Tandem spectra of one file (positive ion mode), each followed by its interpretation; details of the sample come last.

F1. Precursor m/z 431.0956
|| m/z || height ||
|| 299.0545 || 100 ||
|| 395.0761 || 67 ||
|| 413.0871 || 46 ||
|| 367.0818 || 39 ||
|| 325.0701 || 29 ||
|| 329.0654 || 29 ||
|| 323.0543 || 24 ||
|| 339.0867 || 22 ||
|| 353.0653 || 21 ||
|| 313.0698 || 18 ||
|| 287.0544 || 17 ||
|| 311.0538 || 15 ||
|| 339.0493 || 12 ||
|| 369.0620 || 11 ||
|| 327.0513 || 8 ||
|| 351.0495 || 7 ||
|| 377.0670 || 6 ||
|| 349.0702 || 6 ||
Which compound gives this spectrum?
Composition C21H19O10+; not identified further. Class: Flavonoids. Retention 2.7 min.
Fragment ions: 287.0544 = C15H11O6+; 299.0545 = C16H11O6+; 311.0538 = C17H11O6+; 313.0698 = C17H13O6+; 323.0543 = C18H11O6+; 325.0701 = C18H13O6+; 327.0513 = C17H11O7+; 329.0654 = C17H13O7+; 339.0493 = C18H11O7+ loss of C3H8O3; 339.0867 = C19H15O6+ loss of C2H4O4; 349.0702 = C20H13O6+ loss of CH6O4; 351.0495 = C19H11O7+ loss of C2H8O3; 353.0653 = C19H13O7+ loss of C2H6O3; 367.0818 = C20H15O7+ loss of CH2O2 + H2O; 369.0620 = C19H13O8+ loss of C2H6O2; 377.0670 = C21H13O7+ loss of 3 H2O; 395.0761 = C21H15O8+ loss of 2 H2O; 413.0871 = C21H17O9+ loss of H2O

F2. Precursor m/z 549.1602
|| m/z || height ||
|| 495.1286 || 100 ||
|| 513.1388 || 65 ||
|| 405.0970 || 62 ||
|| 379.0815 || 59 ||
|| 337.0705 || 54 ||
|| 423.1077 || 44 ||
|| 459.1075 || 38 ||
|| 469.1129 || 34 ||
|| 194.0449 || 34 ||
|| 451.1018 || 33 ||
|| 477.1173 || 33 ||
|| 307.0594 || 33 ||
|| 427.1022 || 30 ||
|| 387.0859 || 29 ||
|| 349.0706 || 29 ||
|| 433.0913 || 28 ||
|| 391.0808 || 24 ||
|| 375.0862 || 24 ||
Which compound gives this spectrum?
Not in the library, but it fragments like Isoviolanthin (CC1OC(c2c(O)c(C3OC(CO)C(O)C(O)C3O)c3oc(-c4ccc(O)cc4)cc(=O)c3c2O)C(O)C(O)C1O) offset by -30.0106 = -CH2O. That gives C26H28O13 ([M+H]+). The scaffold is a hypothesis. Retention 2.6 min.
Fragment ions: 307.0594 = C18H11O5+; 337.0705 = C19H13O6+; 387.0859 = C23H15O6+; 405.0970 = C23H17O7+; 423.1077 = C23H19O8+; 427.1022 = C22H19O9+; 433.0913 = C24H17O8+; 451.1018 = C24H19O9+ loss of C2H10O4; 459.1075 = C26H19O8+ loss of H10O5; 469.1129 = C24H21O10+ loss of C2H8O3; 477.1173 = C26H21O9+ loss of H8O4; 495.1286 = C26H23O10+ loss of 3 H2O; 513.1388 = C26H25O11+ loss of 2 H2O

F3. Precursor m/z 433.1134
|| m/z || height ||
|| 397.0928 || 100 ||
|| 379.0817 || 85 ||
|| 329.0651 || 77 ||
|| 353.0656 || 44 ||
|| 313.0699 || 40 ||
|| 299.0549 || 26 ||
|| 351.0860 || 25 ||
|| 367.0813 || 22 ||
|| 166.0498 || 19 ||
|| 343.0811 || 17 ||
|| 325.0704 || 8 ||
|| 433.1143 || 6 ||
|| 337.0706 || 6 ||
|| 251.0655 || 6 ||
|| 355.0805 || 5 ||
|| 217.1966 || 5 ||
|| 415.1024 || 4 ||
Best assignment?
Composition C21H21O10+; not identified further. Class: Flavonoids. Retention 2.7 min.
Fragment ions: 299.0549 = C16H11O6+; 313.0699 = C17H13O6+; 325.0704 = C18H13O6+; 329.0651 = C17H13O7+; 337.0706 = C19H13O6+ loss of C2H8O4; 343.0811 = C18H15O7+ loss of C3H6O3; 351.0860 = C20H15O6+ loss of CH6O4; 353.0656 = C19H13O7+ loss of C2H8O3; 355.0805 = C19H15O7+ loss of C2H6O3; 367.0813 = C20H15O7+ loss of CH6O3; 379.0817 = C21H15O7+ loss of 3 H2O; 397.0928 = C21H17O8+ loss of 2 H2O; 415.1024 = C21H19O9+ loss of H2O; 433.1143 = C21H21O10+ precursor

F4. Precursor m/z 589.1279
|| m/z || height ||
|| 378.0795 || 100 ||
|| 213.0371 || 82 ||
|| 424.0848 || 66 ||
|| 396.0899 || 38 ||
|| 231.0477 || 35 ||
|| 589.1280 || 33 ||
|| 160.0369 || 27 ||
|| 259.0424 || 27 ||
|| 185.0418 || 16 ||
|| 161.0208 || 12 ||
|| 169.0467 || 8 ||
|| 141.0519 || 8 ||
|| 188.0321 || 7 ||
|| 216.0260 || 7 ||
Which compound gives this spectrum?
No annotation. Retention 2.8 min.

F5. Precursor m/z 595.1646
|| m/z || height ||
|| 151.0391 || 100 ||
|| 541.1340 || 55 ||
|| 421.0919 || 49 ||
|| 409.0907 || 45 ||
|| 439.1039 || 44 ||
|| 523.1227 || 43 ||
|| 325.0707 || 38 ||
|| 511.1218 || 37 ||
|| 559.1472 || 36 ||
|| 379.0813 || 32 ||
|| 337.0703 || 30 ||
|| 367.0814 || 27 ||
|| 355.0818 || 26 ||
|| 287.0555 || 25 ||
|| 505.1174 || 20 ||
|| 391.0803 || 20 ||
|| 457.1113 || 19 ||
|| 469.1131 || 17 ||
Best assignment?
Composition C27H31O15+; not identified further. Retention 2.6 min.
Fragment ions: 151.0391 = C8H7O3+; 287.0555 = C15H11O6+; 325.0707 = C18H13O6+; 337.0703 = C19H13O6+; 355.0818 = C19H15O7+; 367.0814 = C20H15O7+; 457.1113 = C23H21O10+; 469.1131 = C24H21O10+; 505.1174 = C20H25O15+ loss of C7H6; 511.1218 = C26H23O11+ loss of CH8O4; 523.1227 = C27H23O11+ loss of H8O4; 541.1340 = C27H25O12+ loss of 3 H2O; 559.1472 = C27H27O13+ loss of 2 H2O

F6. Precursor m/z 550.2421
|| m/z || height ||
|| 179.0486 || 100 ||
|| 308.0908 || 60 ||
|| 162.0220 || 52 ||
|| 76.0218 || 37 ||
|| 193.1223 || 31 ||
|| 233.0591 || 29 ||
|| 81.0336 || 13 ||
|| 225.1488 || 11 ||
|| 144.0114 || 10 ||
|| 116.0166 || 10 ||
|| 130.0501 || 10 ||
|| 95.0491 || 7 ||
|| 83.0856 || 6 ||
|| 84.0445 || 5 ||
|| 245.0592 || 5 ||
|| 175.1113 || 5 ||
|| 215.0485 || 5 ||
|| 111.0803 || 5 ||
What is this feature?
Likely formula C23H39N3O10S ([M+H]+, ion C23H40N3O10S+). Class: Carboxylic acids and derivatives. Retention 2.8 min.
Fragment ions: 76.0218 = C2H6NS+; 81.0336 = C5H5O+; 83.0856 = C6H11+; 84.0445 = C4H6NO+; 95.0491 = C6H7O+; 111.0803 = C7H11O+; 116.0166 = C4H6NOS+; 130.0501 = C5H8NO3+; 144.0114 = C5H6NO2S+; 162.0220 = C5H8NO3S+; 175.1113 = C12H15O+; 193.1223 = C12H17O2+; 225.1488 = C13H21O3+; 308.0908 = C10H18N3O6S+

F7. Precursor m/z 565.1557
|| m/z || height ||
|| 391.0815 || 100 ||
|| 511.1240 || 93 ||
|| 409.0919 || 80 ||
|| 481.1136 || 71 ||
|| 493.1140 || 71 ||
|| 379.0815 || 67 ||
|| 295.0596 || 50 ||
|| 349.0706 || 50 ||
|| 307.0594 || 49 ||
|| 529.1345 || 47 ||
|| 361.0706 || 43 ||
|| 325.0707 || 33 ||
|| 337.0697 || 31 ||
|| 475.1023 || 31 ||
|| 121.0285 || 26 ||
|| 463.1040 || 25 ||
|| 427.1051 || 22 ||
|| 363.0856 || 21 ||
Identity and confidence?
Formula C26H28O14, ion [M+H]+. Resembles Isoschaftoside (O=c1cc(-c2ccc(O)cc2)oc2c(C3OC(CO)C(O)C(O)C3O)c(O)c(C3OCC(O)C(O)C3O)c(O)c12) but not peak for peak; possibly an isomer. Alternative with the same formula: Schaftoside (O=c1cc(-c2ccc(O)cc2)oc2c(C3OCC(O)C(O)C3O)c(O)c(C3OC(CO)C(O)C(O)C3O)c(O)c12). Compound class: Phenylpropanoids and polyketides > Flavonoids. Retention 2.6 min.
Fragment ions: 121.0285 = C7H5O2+; 295.0596 = C17H11O5+; 307.0594 = C18H11O5+; 325.0707 = C18H13O6+; 337.0697 = C19H13O6+; 463.1040 = C25H19O9+; 475.1023 = C26H19O9+ loss of H10O5; 481.1136 = C25H21O10+ loss of CH8O4; 493.1140 = C26H21O10+ loss of H8O4; 511.1240 = C26H23O11+ loss of 3 H2O; 529.1345 = C26H25O12+ loss of 2 H2O

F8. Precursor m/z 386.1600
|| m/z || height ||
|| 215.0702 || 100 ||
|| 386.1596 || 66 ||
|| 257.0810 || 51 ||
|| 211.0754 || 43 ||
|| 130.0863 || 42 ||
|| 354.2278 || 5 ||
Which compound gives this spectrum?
The ion is best explained as C21H24NO6+. Retention 2.8 min.
Fragment ions: 130.0863 = C6H12NO2+; 211.0754 = C14H11O2+; 215.0702 = C13H11O3+; 257.0810 = C15H13O4+; 386.1596 = C21H24NO6+ precursor

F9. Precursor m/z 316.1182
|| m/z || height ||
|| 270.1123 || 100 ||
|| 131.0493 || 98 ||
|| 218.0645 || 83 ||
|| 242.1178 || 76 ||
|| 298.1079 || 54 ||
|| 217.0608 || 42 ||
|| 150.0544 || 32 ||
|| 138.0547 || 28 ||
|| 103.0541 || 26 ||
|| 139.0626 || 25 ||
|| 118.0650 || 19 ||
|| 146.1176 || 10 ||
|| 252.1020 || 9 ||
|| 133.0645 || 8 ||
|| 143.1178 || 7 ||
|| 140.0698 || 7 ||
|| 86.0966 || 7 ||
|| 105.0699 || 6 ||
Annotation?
Likely formula C17H17NO5 ([M+H]+, ion C17H18NO5+). Retention 2.7 min.
Fragment ions: 86.0966 = C5H12N+; 103.0541 = C8H7+; 105.0699 = C8H9+; 118.0650 = C8H8N+; 131.0493 = C9H7O+; 133.0645 = C9H9O+; 138.0547 = C7H8NO2+; 139.0626 = C7H9NO2+•; 140.0698 = C7H10NO2+; 150.0544 = C8H8NO2+; 242.1178 = C15H16NO2+ loss of C2H2O3; 252.1020 = C16H14NO2+ loss of CH2O2 + H2O; 270.1123 = C16H16NO3+ loss of CH2O2; 298.1079 = C17H16NO4+ loss of H2O

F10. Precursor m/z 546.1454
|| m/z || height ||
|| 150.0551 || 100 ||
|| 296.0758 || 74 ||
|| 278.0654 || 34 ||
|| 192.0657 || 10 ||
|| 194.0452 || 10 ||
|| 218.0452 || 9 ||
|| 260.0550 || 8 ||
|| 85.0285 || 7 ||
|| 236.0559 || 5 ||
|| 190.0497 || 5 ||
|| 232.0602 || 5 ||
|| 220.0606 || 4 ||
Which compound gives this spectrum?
Best ion formula, uncertain: C22H28NO15+. Retention 2.5 min.
Fragment ions: 85.0285 = C4H5O2+; 150.0551 = C8H8NO2+; 190.0497 = C10H8NO3+; 192.0657 = C10H10NO3+; 194.0452 = C9H8NO4+; 218.0452 = C11H8NO4+; 220.0606 = C11H10NO4+; 232.0602 = C12H10NO4+; 236.0559 = C11H10NO5+; 260.0550 = C13H10NO5+; 278.0654 = C13H12NO6+; 296.0758 = C13H14NO7+

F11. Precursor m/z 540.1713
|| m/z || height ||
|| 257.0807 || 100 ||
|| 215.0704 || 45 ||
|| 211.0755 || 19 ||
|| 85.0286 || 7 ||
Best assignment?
Likely formula C24H26O13 ([M+NH4]+, ion C24H30NO13+). Retention 2.7 min.
Fragment ions: 85.0286 = C4H5O2+; 211.0755 = C14H11O2+; 215.0704 = C13H11O3+; 257.0807 = C15H13O4+

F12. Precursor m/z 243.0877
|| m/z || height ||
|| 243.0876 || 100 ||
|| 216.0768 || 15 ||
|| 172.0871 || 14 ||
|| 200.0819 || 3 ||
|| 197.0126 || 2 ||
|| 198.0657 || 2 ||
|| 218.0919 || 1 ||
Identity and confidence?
lumichrome, Cc1cc2nc3[nH]c(=O)[nH]c(=O)c3nc2cc1C; C12H10N4O2, [M+H]+. No standard was run. Class: Pteridines and derivatives. Retention 2.7 min.
Ranked candidates for C12H10N4O2 [M+H]+: lumichrome, Cc1cc2nc3[nH]c(=O)[nH]c(=O)c3nc2cc1C: 0.95; not listed: 0.05
Fragment ions: 172.0871 = C10H10N3+ loss of C2HNO2; 198.0657 = C11H8N3O+ loss of CH3NO; 200.0819 = C11H10N3O+ loss of HNCO; 216.0768 = C11H10N3O2+ loss of HCN; 243.0876 = C12H11N4O2+ precursor

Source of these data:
Species: Zea mays
MS platform: Q-Exactive
Preparation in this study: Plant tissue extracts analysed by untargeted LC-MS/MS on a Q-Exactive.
Treatment: uninoculated control
Material: sprout
Time: time point T4
Project: Corn Time Laps II
Tags: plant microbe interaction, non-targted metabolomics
